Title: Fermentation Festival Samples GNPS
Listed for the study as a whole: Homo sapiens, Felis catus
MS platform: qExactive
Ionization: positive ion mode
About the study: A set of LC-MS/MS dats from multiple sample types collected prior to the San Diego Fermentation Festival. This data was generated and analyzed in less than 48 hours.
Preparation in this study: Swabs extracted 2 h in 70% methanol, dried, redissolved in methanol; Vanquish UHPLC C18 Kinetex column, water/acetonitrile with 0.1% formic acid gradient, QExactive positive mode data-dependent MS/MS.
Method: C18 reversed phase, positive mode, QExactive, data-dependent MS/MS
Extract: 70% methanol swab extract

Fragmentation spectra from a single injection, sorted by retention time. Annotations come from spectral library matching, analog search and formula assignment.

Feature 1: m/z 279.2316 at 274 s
{"peaks": [[107.086, 511, "C8H11+ loss of C10H20O2"], [109.101, 435, "C8H13+ loss of C10H18O2"], [121.101, 999], [123.117, 540, "C9H15+ loss of C9H16O2"], [131.085, 236, "C10H11+ loss of C8H20O2"], [133.101, 225, "C10H13+ loss of C8H18O2"], [135.117, 676, "C10H15+ loss of C8H16O2"], [141.127, 590], [149.023, 491], [149.096, 512, "C10H13O+ loss of C8H18O"], [149.132, 263, "C11H17+ loss of C7H14O2"], [161.132, 276, "C12H17+ loss of C6H14O2"], [163.111, 250, "C11H15O+ loss of C7H16O"], [219.211, 223, "C16H27+ loss of C2H4O2"], [233.226, 346, "C17H29+ loss of CH2O2"], [243.210, 380, "C18H27+ loss of 2 H2O"], [261.221, 660, "C18H29O+ loss of H2O"], [279.231, 320, "C18H31O2+ (precursor)"]]}
Call: [M+H]+ of C18H30O2. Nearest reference: FA 18:3; the fit is partial.

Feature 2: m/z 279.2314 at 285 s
{"peaks": [[107.086, 528, "C8H11+ loss of C10H20O2"], [109.101, 761, "C8H13+ loss of C10H18O2"], [119.086, 197, "C9H11+ loss of C9H20O2"], [121.101, 531], [123.117, 253, "C9H15+ loss of C9H16O2"], [127.112, 999, "C8H15O+ loss of C10H16O"], [133.101, 184, "C10H13+ loss of C8H18O2"], [135.080, 169, "C9H11O+ loss of C9H20O"], [135.117, 527, "C10H15+ loss of C8H16O2"], [145.101, 174, "C11H13+ loss of C7H18O2"], [149.023, 359], [149.096, 322, "C10H13O+ loss of C8H18O"], [149.132, 213, "C11H17+ loss of C7H14O2"], [153.127, 202, "C10H17O+ loss of C8H14O"], [219.210, 208, "C16H27+ loss of C2H4O2"], [243.210, 200, "C18H27+ loss of 2 H2O"], [261.221, 365, "C18H29O+ loss of H2O"], [279.231, 679, "C18H31O2+ (precursor)"]]}
Call: Best formula C18H30O2 as [M+H]+; not identified further.

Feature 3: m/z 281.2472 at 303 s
{"peaks": [[105.070, 287, "C8H9+ loss of C10H24O2"], [107.086, 437, "C8H11+ loss of C10H22O2"], [109.101, 999, "C8H13+ loss of C10H20O2"], [111.117, 429, "C8H15+ loss of C10H18O2"], [119.086, 416, "C9H11+ loss of C9H22O2"], [121.101, 398], [123.117, 608, "C9H15+ loss of C9H18O2"], [133.101, 587, "C10H13+ loss of C8H20O2"], [135.117, 317, "C10H15+ loss of C8H18O2"], [137.096, 193, "C9H13O+ loss of C9H20O"], [137.132, 276, "C10H17+ loss of C8H16O2"], [147.117, 509, "C11H15+ loss of C7H18O2"], [149.132, 227, "C11H17+ loss of C7H16O2"], [151.112, 245, "C10H15O+ loss of C8H18O"], [155.143, 197], [161.132, 498], [175.148, 276], [245.226, 440, "C18H29+ loss of 2 H2O"]]}
Call: Tentative: FA 18:2 (C18H32O2, [M+H]+).

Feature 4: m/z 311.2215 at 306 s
{"peaks": [[109.101, 44, "C8H13+"], [127.112, 54], [149.096, 69], [163.112, 40], [179.143, 81], [247.205, 241, "C17H27O+ loss of CH2O2 + H2O"], [275.200, 110, "C18H27O2+ loss of 2 H2O"], [293.211, 999, "C18H29O3+ loss of H2O"]]}
Call: C18H30O4, [M+H]+: FA 18:3;O2 or an isomer (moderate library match). Only the carbons, unsaturation and extra oxygens of the chain are known.

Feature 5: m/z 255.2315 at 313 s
{"peaks": [[107.086, 643, "C8H11+ loss of C8H20O2"], [109.101, 477, "C8H13+ loss of C8H18O2"], [111.081, 318, "C7H11O+ loss of C9H20O"], [111.117, 251, "C8H15+ loss of C8H16O2"], [115.076, 119, "C6H11O2+ loss of C10H20"], [121.101, 781], [123.117, 370, "C9H15+ loss of C7H16O2"], [125.096, 374, "C8H13O+ loss of C8H18O"], [135.117, 999, "C10H15+ loss of C6H16O2"], [137.132, 177, "C10H17+ loss of C6H14O2"], [139.112, 379, "C9H15O+ loss of C7H16O"], [149.132, 810], [153.127, 314, "C10H17O+ loss of C6H14O"], [163.148, 612], [167.143, 178, "C11H19O+ loss of C5H12O"], [177.163, 195, "C13H21+ loss of C3H10O2"], [219.211, 659], [237.221, 202]]}
Call: Tentative: FA 16:1 (C16H30O2, [M+H]+). Double-bond position and branching are not determined.

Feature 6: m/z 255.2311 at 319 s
{"peaks": [[107.086, 543, "C8H11+ loss of C8H20O2"], [109.101, 515, "C8H13+ loss of C8H18O2"], [111.081, 356, "C7H11O+ loss of C9H20O"], [111.117, 274, "C8H15+ loss of C8H16O2"], [121.101, 773], [123.117, 290, "C9H15+ loss of C7H16O2"], [125.096, 376, "C8H13O+ loss of C8H18O"], [135.117, 999, "C10H15+ loss of C6H16O2"], [137.132, 182, "C10H17+ loss of C6H14O2"], [139.112, 359, "C9H15O+ loss of C7H16O"], [149.132, 816], [153.127, 337, "C10H17O+ loss of C6H14O"], [163.148, 558], [167.143, 161, "C11H19O+ loss of C5H12O"], [177.163, 183, "C13H21+ loss of C3H10O2"], [181.158, 130, "C12H21O+ loss of C4H10O"], [219.210, 758], [237.220, 196]]}
Call: C16H30O2, [M+H]+: FA 16:1 or an isomer (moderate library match).

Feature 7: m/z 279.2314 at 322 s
{"peaks": [[107.086, 258, "C8H11+ loss of C10H20O2"], [109.101, 999, "C8H13+ loss of C10H18O2"], [121.101, 263], [123.117, 603, "C9H15+ loss of C9H16O2"], [131.086, 230, "C10H11+ loss of C8H20O2"], [133.101, 132, "C10H13+ loss of C8H18O2"], [135.117, 264, "C10H15+ loss of C8H16O2"], [137.132, 408, "C10H17+ loss of C8H14O2"], [145.101, 123, "C11H13+ loss of C7H18O2"], [149.023, 179], [149.096, 128], [149.132, 229, "C11H17+ loss of C7H14O2"], [151.148, 150, "C11H19+ loss of C7H12O2"], [159.117, 180], [173.132, 367], [177.127, 122, "C12H17O+ loss of C6H14O"], [209.153, 146, "C13H21O2+ loss of C5H10"], [279.231, 256, "C18H31O2+ (precursor)"]]}
Call: Tentative: FA 18:3 (C18H30O2, [M+H]+). The chain is known only by its carbons and double bonds.

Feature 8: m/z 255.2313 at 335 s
{"peaks": [[107.086, 601, "C8H11+ loss of C8H20O2"], [109.101, 455, "C8H13+ loss of C8H18O2"], [111.081, 248, "C7H11O+ loss of C9H20O"], [111.117, 270, "C8H15+ loss of C8H16O2"], [121.101, 804], [123.117, 300, "C9H15+ loss of C7H16O2"], [125.096, 377, "C8H13O+ loss of C8H18O"], [135.117, 999, "C10H15+ loss of C6H16O2"], [137.132, 191, "C10H17+ loss of C6H14O2"], [139.112, 348, "C9H15O+ loss of C7H16O"], [149.132, 792], [153.127, 344, "C10H17O+ loss of C6H14O"], [163.148, 554], [167.143, 172, "C11H19O+ loss of C5H12O"], [177.164, 213, "C13H21+ loss of C3H10O2"], [181.159, 114, "C12H21O+ loss of C4H10O"], [219.211, 697], [237.221, 212]]}
Call: Level 3: C16H30O2 | [M+H]+ | FA 16:1 or isomer. The chain is known only by its carbons and double bonds.

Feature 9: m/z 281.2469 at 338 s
{"peaks": [[105.070, 313, "C8H9+ loss of C10H24O2"], [107.086, 339, "C8H11+ loss of C10H22O2"], [109.101, 680, "C8H13+ loss of C10H20O2"], [111.117, 606, "C8H15+ loss of C10H18O2"], [119.086, 430, "C9H11+ loss of C9H22O2"], [121.101, 487], [123.117, 370, "C9H15+ loss of C9H18O2"], [133.101, 767, "C10H13+ loss of C8H20O2"], [135.117, 457, "C10H15+ loss of C8H18O2"], [147.117, 618, "C11H15+ loss of C7H18O2"], [149.132, 415, "C11H17+ loss of C7H16O2"], [151.112, 285, "C10H15O+ loss of C8H18O"], [161.132, 521], [163.148, 293, "C12H19+ loss of C6H14O2"], [175.148, 419], [189.164, 315], [245.226, 999, "C18H29+ loss of 2 H2O"], [263.236, 434, "C18H31O+ loss of H2O"]]}
Call: C18H32O2, [M+H]+: FA 18:2 or an isomer (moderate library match).

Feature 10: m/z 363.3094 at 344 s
{"peaks": [[107.070, 85], [111.117, 49], [133.086, 999], [149.023, 82], [151.096, 182, "C6H15O4+"], [177.112, 98], [195.122, 370, "C8H19O5+ loss of C12H24"]]}
Call: Neutral formula C20H42O5 ([M+H]+); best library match 3,6,9,12-Tetraoxatetracosan-1-ol, SMILES C(CCCCCC)CCCCCOCCOCCOCCOCCO. Chain isomers are possible.

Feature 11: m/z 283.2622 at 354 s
{"peaks": [[107.086, 565, "C8H11+ loss of C10H24O2"], [109.101, 566, "C8H13+ loss of C10H22O2"], [111.081, 342, "C7H11O+ loss of C11H24O"], [111.117, 355, "C8H15+ loss of C10H20O2"], [121.101, 829], [123.117, 237, "C9H15+ loss of C9H20O2"], [125.096, 433, "C8H13O+ loss of C10H22O"], [135.117, 999, "C10H15+ loss of C8H20O2"], [139.112, 440, "C9H15O+ loss of C9H20O"], [149.132, 809, "C11H17+ loss of C7H18O2"], [153.127, 298, "C10H17O+ loss of C8H18O"], [163.148, 515], [167.143, 205, "C11H19O+ loss of C7H16O"], [177.164, 305], [181.158, 155, "C12H21O+ loss of C6H14O"], [191.179, 273], [247.241, 463, "C18H31+ loss of 2 H2O"], [265.253, 169, "C18H33O+ loss of H2O"]]}
Call: Level 3: C18H34O2 | [M+H]+ | FA 18:1 or isomer.

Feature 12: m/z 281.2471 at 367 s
{"peaks": [[105.070, 393, "C8H9+ loss of C10H24O2"], [107.086, 469, "C8H11+ loss of C10H22O2"], [109.101, 942, "C8H13+ loss of C10H20O2"], [111.117, 619, "C8H15+ loss of C10H18O2"], [119.086, 511, "C9H11+ loss of C9H22O2"], [121.101, 527], [123.117, 517, "C9H15+ loss of C9H18O2"], [133.101, 785, "C10H13+ loss of C8H20O2"], [135.117, 418, "C10H15+ loss of C8H18O2"], [147.117, 764, "C11H15+ loss of C7H18O2"], [149.132, 444, "C11H17+ loss of C7H16O2"], [151.112, 296, "C10H15O+ loss of C8H18O"], [161.132, 598], [163.148, 320, "C12H19+ loss of C6H14O2"], [175.148, 411], [189.164, 290], [245.226, 999, "C18H29+ loss of 2 H2O"], [263.237, 398, "C18H31O+ loss of H2O"]]}
Call: C18H32O2, [M+H]+: FA 18:2 or an isomer (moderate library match). Double-bond position and branching are not determined.

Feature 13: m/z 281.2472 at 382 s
{"peaks": [[105.070, 313, "C8H9+ loss of C10H24O2"], [107.086, 312, "C8H11+ loss of C10H22O2"], [109.101, 901, "C8H13+ loss of C10H20O2"], [111.117, 579, "C8H15+ loss of C10H18O2"], [119.085, 438, "C9H11+ loss of C9H22O2"], [121.101, 413], [123.117, 477, "C9H15+ loss of C9H18O2"], [133.101, 738, "C10H13+ loss of C8H20O2"], [135.117, 463, "C10H15+ loss of C8H18O2"], [137.096, 264, "C9H13O+ loss of C9H20O"], [147.117, 677, "C11H15+ loss of C7H18O2"], [149.133, 333, "C11H17+ loss of C7H16O2"], [151.112, 309, "C10H15O+ loss of C8H18O"], [161.132, 498], [163.148, 375, "C12H19+ loss of C6H14O2"], [175.148, 342], [245.226, 999, "C18H29+ loss of 2 H2O"], [263.237, 342, "C18H31O+ loss of H2O"]]}
Call: [M+H]+ of C18H32O2. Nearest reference: FA 18:2; the fit is partial.

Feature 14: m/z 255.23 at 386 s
{"peaks": [[107.086, 551, "C8H11+ loss of C8H20O2"], [109.101, 457, "C8H13+ loss of C8H18O2"], [111.081, 325, "C7H11O+ loss of C9H20O"], [111.117, 234, "C8H15+ loss of C8H16O2"], [121.101, 669], [123.117, 325, "C9H15+ loss of C7H16O2"], [125.096, 325, "C8H13O+ loss of C8H18O"], [135.117, 999, "C10H15+ loss of C6H16O2"], [137.132, 170, "C10H17+ loss of C6H14O2"], [139.112, 344, "C9H15O+ loss of C7H16O"], [149.132, 811], [153.127, 304, "C10H17O+ loss of C6H14O"], [163.148, 555], [167.143, 196, "C11H19O+ loss of C5H12O"], [177.163, 212, "C13H21+ loss of C3H10O2"], [181.158, 121, "C12H21O+ loss of C4H10O"], [219.210, 701], [237.221, 206]]}
Call: Level 3: C16H30O2 | [M+H]+ | FA 16:1 or isomer.

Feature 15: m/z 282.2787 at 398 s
{"peaks": [[100.076, 316, "C5H10NO+ loss of C13H26"], [107.086, 352, "C8H11+ loss of C10H25NO"], [109.101, 574, "C8H13+ loss of C10H23NO"], [111.081, 382, "C7H11O+ loss of C11H25N"], [111.117, 626, "C8H15+ loss of C10H21NO"], [114.092, 439, "C6H12NO+ loss of C12H24"], [121.101, 562], [123.117, 326, "C9H15+ loss of C9H21NO"], [125.096, 316, "C8H13O+ loss of C10H23N"], [128.107, 278, "C7H14NO+ loss of C11H22"], [135.117, 781, "C10H15+ loss of C8H21NO"], [139.112, 275, "C9H15O+ loss of C9H21N"], [149.132, 642, "C11H17+ loss of C7H19NO"], [163.148, 420], [246.230, 296], [247.242, 841, "C18H31+ loss of H2O + NH3"], [265.252, 543, "C18H33O+ loss of NH3"], [282.278, 999, "C18H36NO+ (precursor)"]]}
Call: C18H35NO, [M+H]+: FA 18:1 amide or an isomer (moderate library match). Double-bond position and branching are not determined.

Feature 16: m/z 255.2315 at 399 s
{"peaks": [[107.086, 675, "C8H11+ loss of C8H20O2"], [109.101, 418, "C8H13+ loss of C8H18O2"], [111.081, 306, "C7H11O+ loss of C9H20O"], [111.117, 256, "C8H15+ loss of C8H16O2"], [121.101, 746], [123.117, 301, "C9H15+ loss of C7H16O2"], [125.096, 389, "C8H13O+ loss of C8H18O"], [135.117, 999, "C10H15+ loss of C6H16O2"], [137.132, 156, "C10H17+ loss of C6H14O2"], [139.111, 373, "C9H15O+ loss of C7H16O"], [149.132, 869], [153.127, 273, "C10H17O+ loss of C6H14O"], [163.148, 565], [167.143, 203, "C11H19O+ loss of C5H12O"], [177.163, 197, "C13H21+ loss of C3H10O2"], [181.158, 170, "C12H21O+ loss of C4H10O"], [219.210, 703], [237.221, 212]]}
Call: Level 3: C16H30O2 | [M+H]+ | FA 16:1 or isomer.

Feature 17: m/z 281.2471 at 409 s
{"peaks": [[105.070, 353, "C8H9+ loss of C10H24O2"], [107.086, 291, "C8H11+ loss of C10H22O2"], [109.101, 637, "C8H13+ loss of C10H20O2"], [111.117, 324, "C8H15+ loss of C10H18O2"], [119.086, 305, "C9H11+ loss of C9H22O2"], [121.101, 428], [123.117, 385, "C9H15+ loss of C9H18O2"], [133.101, 737, "C10H13+ loss of C8H20O2"], [135.117, 342, "C10H15+ loss of C8H18O2"], [137.096, 273, "C9H13O+ loss of C9H20O"], [147.117, 496, "C11H15+ loss of C7H18O2"], [149.132, 353, "C11H17+ loss of C7H16O2"], [151.112, 278, "C10H15O+ loss of C8H18O"], [161.132, 539], [163.148, 243, "C12H19+ loss of C6H14O2"], [175.148, 409], [245.226, 999, "C18H29+ loss of 2 H2O"], [263.237, 371, "C18H31O+ loss of H2O"]]}
Call: C18H32O2, [M+H]+: FA 18:2 or an isomer (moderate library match). Double-bond position and branching are not determined.

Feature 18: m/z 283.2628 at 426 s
{"peaks": [[107.086, 510, "C8H11+ loss of C10H24O2"], [109.101, 511, "C8H13+ loss of C10H22O2"], [111.081, 288, "C7H11O+ loss of C11H24O"], [111.117, 360, "C8H15+ loss of C10H20O2"], [121.101, 791], [123.117, 223, "C9H15+ loss of C9H20O2"], [125.096, 323, "C8H13O+ loss of C10H22O"], [135.117, 999, "C10H15+ loss of C8H20O2"], [139.111, 370, "C9H15O+ loss of C9H20O"], [149.132, 826, "C11H17+ loss of C7H18O2"], [153.127, 314, "C10H17O+ loss of C8H18O"], [163.148, 473], [167.143, 177, "C11H19O+ loss of C7H16O"], [177.163, 342], [181.159, 120, "C12H21O+ loss of C6H14O"], [191.179, 216], [247.241, 479, "C18H31+ loss of 2 H2O"], [265.251, 142, "C18H33O+ loss of H2O"]]}
Call: [M+H]+ of C18H34O2. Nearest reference: FA 18:1; the fit is partial.

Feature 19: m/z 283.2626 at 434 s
{"peaks": [[107.086, 520, "C8H11+ loss of C10H24O2"], [109.101, 550, "C8H13+ loss of C10H22O2"], [111.080, 253, "C7H11O+ loss of C11H24O"], [111.117, 359, "C8H15+ loss of C10H20O2"], [115.076, 143, "C6H11O2+ loss of C12H24"], [121.101, 805], [123.117, 259, "C9H15+ loss of C9H20O2"], [125.096, 391, "C8H13O+ loss of C10H22O"], [135.117, 999, "C10H15+ loss of C8H20O2"], [139.111, 386, "C9H15O+ loss of C9H20O"], [149.132, 837, "C11H17+ loss of C7H18O2"], [153.127, 325, "C10H17O+ loss of C8H18O"], [163.148, 599], [167.143, 215, "C11H19O+ loss of C7H16O"], [177.163, 361], [191.179, 231], [247.241, 510, "C18H31+ loss of 2 H2O"], [265.253, 189, "C18H33O+ loss of H2O"]]}
Call: [M+H]+ of C18H34O2. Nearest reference: FA 18:1; the fit is partial. The chain is known only by its carbons and double bonds.

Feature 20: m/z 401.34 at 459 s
{"peaks": [[107.086, 478, "C8H11+"], [109.101, 500, "C8H13+"], [121.101, 341], [123.117, 320, "C9H15+"], [133.101, 383, "C10H13+"], [135.116, 326, "C10H15+"], [145.101, 293, "C11H13+"], [147.117, 393, "C11H15+"], [149.132, 245, "C11H17+"], [159.117, 462, "C12H15+"], [175.112, 620, "C12H15O+"], [185.132, 240, "C14H17+"], [199.148, 320, "C15H19+"], [211.148, 288, "C16H19+ loss of C11H26O2"], [329.283, 268], [365.320, 458, "C27H41+ loss of 2 H2O"], [383.330, 999, "C27H43O+ loss of H2O"], [401.344, 402, "C27H45O2+ (precursor)"]]}
Call: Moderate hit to 7-Oxocholesterol, CC(C)CCCC(C)C1CCC2C3C(=O)C=C4CC(O)CCC4(C)C3CCC12C; C27H44O2 as [M+H]+. The formula is firmer than the structure.
